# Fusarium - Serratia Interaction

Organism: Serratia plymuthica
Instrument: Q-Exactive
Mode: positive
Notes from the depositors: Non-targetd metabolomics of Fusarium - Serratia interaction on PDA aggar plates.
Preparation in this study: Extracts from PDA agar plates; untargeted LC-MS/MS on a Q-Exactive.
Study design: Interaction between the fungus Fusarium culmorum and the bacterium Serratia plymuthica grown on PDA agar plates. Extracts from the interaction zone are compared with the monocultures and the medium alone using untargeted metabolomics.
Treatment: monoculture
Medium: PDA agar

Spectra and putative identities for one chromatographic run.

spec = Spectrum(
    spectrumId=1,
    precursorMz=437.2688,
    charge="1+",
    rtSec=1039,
    msms=[(98.097, 2), (159.116, 3), (173.132, 3), (175.150, 2), (177.090, 3), (205.086, 100, "C12H13O3+"), (215.180, 3), (233.167, 4), (233.190, 94, "C16H25O+"), (236.841, 3), (260.959, 2), (339.289, 5), (396.252, 4), (437.270, 28, "C28H37O4+ (precursor)")]
)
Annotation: Ion formula C28H37O4+; adduct and structure open.

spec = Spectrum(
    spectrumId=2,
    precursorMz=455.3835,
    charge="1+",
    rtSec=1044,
    msms=[(98.097, 2, "C6H12N+"), (296.330, 1), (308.331, 1), (395.363, 46, "C24H47N2O2+ (C2H4O2 lost)"), (423.356, 2), (437.373, 25, "C26H49N2O3+ (H2O lost)"), (455.384, 100, "C26H51N2O4+ (precursor)")]
)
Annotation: Ion formula probably C26H51N2O4+.

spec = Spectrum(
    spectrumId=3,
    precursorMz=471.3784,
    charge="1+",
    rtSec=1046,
    msms=[(98.060, 5, "C5H8NO+"), (98.096, 58, "C6H12N+"), (116.034, 3, "C4H6NO3+"), (130.050, 6, "C5H8NO3+"), (144.102, 28, "C7H14NO2+"), (158.082, 3, "C7H12NO3+"), (174.090, 3), (276.708, 3), (374.881, 3), (382.332, 35, "C23H44NO3+ (C3H7NO2 lost)"), (425.374, 75, "C25H49N2O3+ (CH2O2 lost)"), (471.379, 100, "C26H51N2O5+ (precursor)")]
)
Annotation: Likely formula C26H50N2O5 ([M+H]+, ion C26H51N2O5+).

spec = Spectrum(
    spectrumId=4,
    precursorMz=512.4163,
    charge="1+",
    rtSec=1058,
    msms=[(85.101, 21, "C6H13+"), (89.060, 100, "C4H9O2+"), (133.086, 51, "C6H13O3+"), (134.879, 4), (177.112, 7, "C8H17O4+"), (208.049, 4), (213.810, 5), (254.927, 4), (299.358, 4), (322.032, 5), (327.200, 5, "C14H31O8+ (C12H27N lost)"), (495.390, 19, "C26H55O8+ (NH3 lost)"), (512.412, 4, "C26H58NO8+ (precursor)")]
)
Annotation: Likely formula C26H54O8 ([M+NH4]+, ion C26H58NO8+).
Ranked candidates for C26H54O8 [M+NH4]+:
- Dodecylheptaglycol, CCCCCCCCCCCCOCCOCCOCCOCCOCCOCCOCCO 0.61
- none of these 0.39

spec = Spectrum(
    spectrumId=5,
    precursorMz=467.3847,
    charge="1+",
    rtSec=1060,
    msms=[(89.060, 2), (126.091, 4, "C7H12NO+"), (128.107, 65, "C7H14NO+"), (133.076, 5, "C8H9N2+"), (134.097, 1), (160.061, 2), (231.185, 2), (245.202, 3, "C16H25N2+"), (259.218, 2), (273.232, 3), (287.247, 2), (294.316, 2), (302.284, 10, "C21H36N+ (C6H15NO4 lost)"), (316.300, 7, "C22H38N+ (C5H13NO4 lost)"), (321.326, 2), (324.290, 12, "C20H38NO2+ (C7H13NO2 lost)"), (334.310, 4, "C22H40NO+ (C5H11NO3 lost)"), (343.311, 15), (344.295, 56), (376.322, 51, "C24H42NO2+ (C3H9NO2 lost)"), (379.332, 4, "C23H43N2O2+ (C4H8O2 lost)"), (384.311, 29, "C22H42NO4+ (C5H9N lost)"), (385.323, 1), (394.333, 5, "C24H44NO3+ (C3H7NO lost)"), (417.348, 5, "C26H45N2O2+ (CH6O2 lost)"), (435.358, 6, "C26H47N2O3+ (CH4O lost)"), (449.374, 10, "C27H49N2O3+ (H2O lost)"), (467.385, 100, "C27H51N2O4+ (precursor)")]
)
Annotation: Ion formula C27H51N2O4+; adduct and structure open.

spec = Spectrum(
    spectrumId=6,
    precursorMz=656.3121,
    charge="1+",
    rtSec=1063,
    msms=[(83.050, 3), (131.086, 7, "C10H11+"), (230.861, 3), (239.046, 4), (307.367, 3), (337.023, 23), (393.086, 6), (453.087, 12, "C24H12FN5O4+•"), (509.149, 42, "C28H20FN5O4+•"), (526.560, 3), (565.212, 100, "C32H28FN5O4+•"), (583.231, 5), (621.276, 72, "C34H34FN8O3+ (H2O + NH3 lost)")]
)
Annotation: Formula only (level 4): C34H38FN9O4, [M+H]+.

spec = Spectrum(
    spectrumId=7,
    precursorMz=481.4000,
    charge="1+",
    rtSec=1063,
    msms=[(98.096, 5, "C6H12N+"), (112.992, 1), (350.189, 1), (377.354, 10, "C24H45N2O+ (C4H8O3 lost)"), (405.346, 4, "C25H45N2O2+ (C3H8O2 lost)"), (423.358, 10, "C25H47N2O3+ (C3H6O lost)"), (463.390, 15, "C28H51N2O3+ (H2O lost)"), (463.800, 1), (481.400, 100, "C28H53N2O4+ (precursor)")]
)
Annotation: Level 4: C28H52N2O4 | [M+H]+.

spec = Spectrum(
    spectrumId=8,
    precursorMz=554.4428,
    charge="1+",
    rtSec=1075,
    msms=[(81.070, 11, "C6H9+"), (84.081, 3), (102.092, 24, "C5H12NO+"), (115.039, 9, "C5H7O3+"), (123.117, 25, "C9H15+"), (227.960, 2), (283.263, 58, "C18H35O2+"), (300.291, 2), (340.322, 100, "C21H42NO2+"), (483.252, 2), (554.443, 38, "C32H60NO6+ (precursor)")]
)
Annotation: Ion formula C32H60NO6+; adduct and structure open. Class: Fatty Acyls.

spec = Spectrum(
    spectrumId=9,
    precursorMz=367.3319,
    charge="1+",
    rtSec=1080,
    msms=[(83.001, 1), (84.081, 1, "C5H10N+"), (99.092, 3, "C5H11N2+"), (143.081, 12, "C6H11N2O2+"), (184.890, 1), (277.329, 1), (294.316, 1, "C20H40N+ (C2H3NO2 lost)"), (296.331, 5, "C20H42N+ (C2HNO2 lost)"), (323.306, 1, "C20H39N2O+ (C2H4O lost)"), (323.342, 14, "C21H43N2+ (CO2 lost)"), (367.332, 100, "C22H43N2O2+ (precursor)")]
)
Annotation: Ion formula C22H43N2O2+; adduct and structure open.

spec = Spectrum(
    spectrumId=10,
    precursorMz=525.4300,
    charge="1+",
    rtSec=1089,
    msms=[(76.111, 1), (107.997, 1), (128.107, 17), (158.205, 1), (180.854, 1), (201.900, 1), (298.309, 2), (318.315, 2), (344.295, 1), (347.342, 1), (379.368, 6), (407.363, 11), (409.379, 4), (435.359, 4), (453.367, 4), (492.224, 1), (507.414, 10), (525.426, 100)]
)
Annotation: Unassigned.

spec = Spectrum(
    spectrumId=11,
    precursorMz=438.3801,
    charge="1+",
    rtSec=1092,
    msms=[(85.101, 15, "C6H13+"), (89.060, 100), (97.101, 4), (99.117, 3), (133.086, 59), (149.023, 5), (151.096, 4, "C6H15O4+"), (177.111, 5), (195.122, 3), (197.219, 3), (227.201, 14, "C14H27O2+"), (239.150, 22, "C10H23O6+ (C13H29N lost)"), (278.096, 3), (286.083, 3), (371.116, 3), (421.355, 26), (421.405, 3), (438.376, 7, "C23H52NO6+ (precursor)")]
)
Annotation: Likely formula C23H48O6 ([M+NH4]+, ion C23H52NO6+). Class: Organooxygen compounds.
Ranked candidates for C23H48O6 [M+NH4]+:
- 2-[2-[2-[2-(2-tridecoxyethoxy)ethoxy]ethoxy]ethoxy]ethanol, CCCCCCCCCCCCCOCCOCCOCCOCCOCCO 0.30
- none of these 0.70

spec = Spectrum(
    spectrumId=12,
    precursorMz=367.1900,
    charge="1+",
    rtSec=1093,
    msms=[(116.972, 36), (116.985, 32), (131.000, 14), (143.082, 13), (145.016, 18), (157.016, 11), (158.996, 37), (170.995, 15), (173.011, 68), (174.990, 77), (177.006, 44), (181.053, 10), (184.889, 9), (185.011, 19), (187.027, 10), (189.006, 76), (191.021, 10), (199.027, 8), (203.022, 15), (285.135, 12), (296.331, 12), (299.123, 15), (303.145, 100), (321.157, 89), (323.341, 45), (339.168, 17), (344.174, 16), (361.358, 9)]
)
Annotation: No annotation.

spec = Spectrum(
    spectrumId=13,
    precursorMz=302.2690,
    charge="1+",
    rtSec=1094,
    msms=[(81.070, 12, "C6H9+"), (83.086, 15, "C6H11+"), (85.065, 3), (85.101, 11, "C6H13+"), (95.086, 17, "C7H11+"), (97.101, 18, "C7H13+"), (99.080, 3), (107.086, 5, "C8H11+ (C9H25NO3 lost)"), (109.101, 10, "C8H13+ (C9H23NO3 lost)"), (111.117, 10, "C8H15+ (C9H21NO3 lost)"), (113.096, 14, "C7H13O+ (C10H23NO2 lost)"), (121.101, 9, "C9H13+ (C8H23NO3 lost)"), (123.117, 7, "C9H15+ (C8H21NO3 lost)"), (133.101, 7, "C10H13+ (C7H23NO3 lost)"), (135.117, 3), (137.132, 5, "C10H17+ (C7H19NO3 lost)"), (147.117, 6, "C11H15+ (C6H21NO3 lost)"), (153.128, 3), (161.133, 5, "C12H17+ (C5H19NO3 lost)"), (165.128, 3), (175.148, 3), (207.211, 7, "C15H27+ (C2H9NO3 lost)"), (217.195, 20, "C16H25+ (CH11NO3 lost)"), (225.221, 8, "C15H29O+ (C2H7NO2 lost)"), (235.207, 11, "C16H27O+ (CH9NO2 lost)"), (253.216, 8, "C16H29O2+ (CH7NO lost)"), (271.227, 100, "C16H31O3+ (CH5N lost)"), (285.243, 7, "C17H33O3+ (NH3 lost)")]
)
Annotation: Ion formula C17H36NO3+; adduct and structure open.

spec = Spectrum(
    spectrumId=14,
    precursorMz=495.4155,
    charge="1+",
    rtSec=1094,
    msms=[(98.096, 5, "C6H12N+"), (294.315, 4, "C20H40N+"), (349.358, 6, "C23H45N2+ (C6H10O4 lost)"), (377.353, 27, "C24H45N2O+ (C5H10O3 lost)"), (379.367, 1), (405.348, 5, "C25H45N2O2+ (C4H10O2 lost)"), (423.358, 13, "C25H47N2O3+ (C4H8O lost)"), (449.410, 1), (477.405, 33, "C29H53N2O3+ (H2O lost)"), (495.416, 100, "C29H55N2O4+ (precursor)")]
)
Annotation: Ion formula C29H55N2O4+; adduct and structure open.

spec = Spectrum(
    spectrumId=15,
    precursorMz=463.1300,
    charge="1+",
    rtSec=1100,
    msms=[(91.058, 16, "C4H11S+"), (149.045, 6), (167.055, 15), (223.064, 47), (225.043, 59), (227.022, 14), (266.999, 2), (281.050, 10), (283.030, 12, "C15H9NO3S+•"), (285.010, 14), (297.079, 2), (299.061, 100), (355.070, 18)]
)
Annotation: Level 2: C23H25F3N2O5S | [M+H-2H2O]+ | CC1CN(c2ccc(OC(F)(F)F)cc2)CC(C)N1S(=O)(=O)c1cccc2c1CC(C(=O)O)C2

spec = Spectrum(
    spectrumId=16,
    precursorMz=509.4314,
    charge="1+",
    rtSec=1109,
    msms=[(98.097, 7, "C6H12N+"), (243.048, 1), (308.331, 5, "C21H42N+"), (391.368, 11, "C25H47N2O+ (C5H10O3 lost)"), (419.364, 6, "C26H47N2O2+ (C4H10O2 lost)"), (427.330, 1), (437.374, 26, "C26H49N2O3+ (C4H8O lost)"), (491.422, 14, "C30H55N2O3+ (H2O lost)"), (509.432, 100, "C30H57N2O4+ (precursor)")]
)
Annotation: Ion formula probably C30H57N2O4+.

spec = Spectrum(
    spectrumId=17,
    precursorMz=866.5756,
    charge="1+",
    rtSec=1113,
    msms=[(81.070, 11, "C6H9+"), (83.086, 7, "C6H11+"), (85.101, 2), (95.086, 18, "C7H11+"), (97.101, 5, "C7H13+"), (109.101, 8, "C8H13+"), (121.101, 3), (188.091, 6, "C8H14NO4+"), (220.037, 14, "C7H11NO5P+"), (286.068, 3), (563.504, 100, "C36H67O4+")]
)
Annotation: Likely formula C44H84NO13P ([M+H]+, ion C44H85NO13P+).

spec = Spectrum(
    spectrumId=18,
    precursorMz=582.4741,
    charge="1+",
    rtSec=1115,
    msms=[(81.070, 10, "C6H9+"), (84.081, 4, "C5H10N+"), (102.091, 30, "C5H12NO+"), (115.039, 4), (123.117, 23, "C9H15+"), (311.294, 47, "C20H39O2+"), (368.353, 100, "C23H46NO2+"), (582.473, 52, "C34H64NO6+ (precursor)")]
)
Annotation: Ion formula C34H64NO6+; adduct and structure open.

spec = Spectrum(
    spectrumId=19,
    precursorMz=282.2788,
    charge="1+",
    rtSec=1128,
    msms=[(77.993, 5), (81.070, 12, "C6H9+"), (83.086, 37, "C6H11+ (C12H25NO lost)"), (83.899, 5), (85.101, 5, "C6H13+ (C12H23NO lost)"), (90.977, 8), (93.070, 6), (95.086, 24, "C7H11+ (C11H25NO lost)"), (97.065, 7, "C6H9O+ (C12H27N lost)"), (97.101, 32, "C7H13+ (C11H23NO lost)"), (97.107, 5), (100.075, 7, "C5H10NO+ (C13H26 lost)"), (107.086, 9, "C8H11+ (C10H25NO lost)"), (109.101, 23, "C8H13+ (C10H23NO lost)"), (111.081, 9, "C7H11O+ (C11H25N lost)"), (111.117, 9, "C8H15+ (C10H21NO lost)"), (114.091, 22, "C6H12NO+ (C12H24 lost)"), (121.101, 10, "C9H13+ (C9H23NO lost)"), (128.107, 7, "C7H14NO+ (C11H22 lost)"), (135.117, 22, "C10H15+ (C8H21NO lost)"), (149.133, 25, "C11H17+ (C7H19NO lost)"), (181.194, 5), (240.271, 6), (247.242, 33, "C18H31+ (H2O + NH3 lost)"), (265.253, 24, "C18H33O+ (NH3 lost)"), (277.957, 5), (282.279, 100, "C18H36NO+ (precursor)")]
)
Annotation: C18H35NO, [M+H]+: FA 18:1 amide or an isomer (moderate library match).

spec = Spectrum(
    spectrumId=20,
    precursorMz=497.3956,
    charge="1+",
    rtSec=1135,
    msms=[(82.065, 2), (84.081, 10, "C5H10N+"), (138.055, 3), (228.123, 8, "C11H18NO4+"), (294.316, 18, "C20H40N+"), (296.331, 8, "C20H42N+"), (323.342, 100, "C21H43N2+ (C7H10O5 lost)"), (407.323, 2), (417.287, 2), (469.399, 8, "C27H53N2O4+ (CO lost)"), (479.387, 10, "C28H51N2O4+ (H2O lost)"), (497.395, 50, "C28H53N2O5+ (precursor)")]
)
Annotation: Formula C28H52N2O5 ([M+H]+), rings plus double bonds: 4. No structure assigned.

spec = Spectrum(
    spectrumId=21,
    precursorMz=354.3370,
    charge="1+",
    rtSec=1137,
    msms=[(81.070, 62, "C6H9+"), (83.086, 77, "C6H11+"), (85.101, 12, "C6H13+"), (95.085, 47, "C7H11+"), (97.101, 100, "C7H13+"), (100.008, 5), (103.075, 22, "C5H11O2+"), (107.086, 8, "C8H11+"), (109.101, 36, "C8H13+"), (111.117, 48, "C8H15+"), (121.101, 7, "C9H13+"), (123.117, 30, "C9H15+"), (125.133, 8, "C9H17+"), (133.101, 9, "C10H13+"), (135.117, 9, "C10H15+"), (141.127, 10, "C9H17O+"), (147.117, 8, "C11H15+"), (149.132, 8, "C11H17+"), (155.143, 6, "C10H19O+ (C12H25NO lost)"), (161.134, 7), (175.148, 9, "C13H19+ (C9H25NO2 lost)"), (211.133, 7), (218.995, 6), (301.288, 8, "C22H37+ (2 H2O + NH3 lost)"), (309.315, 12, "C21H41O+ (CH3NO lost)"), (319.299, 46, "C22H39O+ (H2O + NH3 lost)"), (354.337, 36, "C22H44NO2+ (precursor)")]
)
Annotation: Ion formula C22H44NO2+; adduct and structure open.

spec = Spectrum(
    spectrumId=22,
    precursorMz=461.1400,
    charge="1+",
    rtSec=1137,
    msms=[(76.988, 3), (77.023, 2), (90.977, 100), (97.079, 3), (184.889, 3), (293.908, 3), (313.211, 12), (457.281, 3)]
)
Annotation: No confident match or formula.
